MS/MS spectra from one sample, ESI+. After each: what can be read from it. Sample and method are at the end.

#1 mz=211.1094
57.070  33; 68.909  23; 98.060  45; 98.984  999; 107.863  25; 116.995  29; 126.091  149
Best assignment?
C8H20O4P+; most likely C8H19O4P as [M+H]+. No structure assigned. (p = 0.98). Observed at 439 s.
Peaks: 98.984: H4O4P+
Candidates for C8H19O4P [M+H]+, with the chance of each: Di-n-butyl phosphate, CCCCOP(=O)(O)OCCCC, p=30%; bis(2-methylpropyl) hydrogen phosphate, CC(C)COP(=O)(O)OCC(C)C, p=4%; 2-Ethylhexyl dihydrogen phosphate, CCCCC(CC)COP(=O)(O)O, p=3%; not listed, p=63%

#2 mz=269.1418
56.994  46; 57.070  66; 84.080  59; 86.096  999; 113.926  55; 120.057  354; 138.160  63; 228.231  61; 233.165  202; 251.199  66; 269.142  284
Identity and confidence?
C14H22ClN2O+; most likely C14H21ClN2O as [M+H]+. No structure assigned. (p = 0.97). Observed at 480 s.
Peaks: 269.142: precursor; 233.165: C14H21N2O+ loss of HCl; 120.057: C5H11ClN+; 86.096: C5H12N+; 84.080: C5H10N+; 57.070: C4H9+

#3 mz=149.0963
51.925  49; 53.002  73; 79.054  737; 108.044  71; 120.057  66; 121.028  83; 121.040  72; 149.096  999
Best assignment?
The ion is C10H13O+. (p = 1.00). Observed at 488 s.
Peaks: 149.096: precursor; 79.054: C6H7+ loss of C4H6O; 53.002: C3HO+ loss of C7H12
Candidates for C10H12O [M+H]+, with the chance of each: Butyrophenone, CCCC(=O)c1ccccc1, p=12%; Cuminaldehyde, CC(C)c1ccc(C=O)cc1, p=11%; 4'-Ethylacetophenone, CCc1ccc(C(C)=O)cc1, p=5%; not listed, p=72%

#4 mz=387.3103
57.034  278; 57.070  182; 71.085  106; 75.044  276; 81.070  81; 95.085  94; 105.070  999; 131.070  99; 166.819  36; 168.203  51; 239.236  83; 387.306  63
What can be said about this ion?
Formula C22H42O5 ([M+H]+), rings plus double bonds: 2. No structure assigned. Observed at 503 s.
Peaks: 387.306: precursor; 239.236: C16H31O+; 131.070: C6H11O3+; 105.070: C8H9+; 95.085: C7H11+; 81.070: C6H9+; 75.044: C3H7O2+; 71.085: C5H11+; 57.070: C4H9+; 57.034: C3H5O+

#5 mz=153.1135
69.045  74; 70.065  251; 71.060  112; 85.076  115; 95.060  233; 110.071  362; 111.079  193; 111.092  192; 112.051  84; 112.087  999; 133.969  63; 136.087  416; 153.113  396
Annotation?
Tentative composition C7H13N4+. (p = 0.84). Observed at 596 s.
Peaks: 153.113: precursor; 112.087: C5H10N3+ loss of C2H3N; 111.092: C6H11N2+ loss of CH2N2; 110.071: C5H8N3+ loss of C2H5N; 95.060: C5H7N2+ loss of C2H6N2; 85.076: C4H9N2+ loss of C3H4N2; 71.060: C3H7N2+ loss of C4H6N2; 70.065: C4H8N+ loss of C3H5N3; 69.045: C3H5N2+ loss of C4H8N2

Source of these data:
Sample origin: Mus musculus
Instrument: Q Exactive
Study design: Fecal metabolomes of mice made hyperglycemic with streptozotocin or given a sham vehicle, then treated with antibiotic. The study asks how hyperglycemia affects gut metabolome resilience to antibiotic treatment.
Strain: C57BL/6J
Method: Q Exactive
Material: feces
Data set: Hyperglycemic Gut Antibiotic Resilience
Keywords: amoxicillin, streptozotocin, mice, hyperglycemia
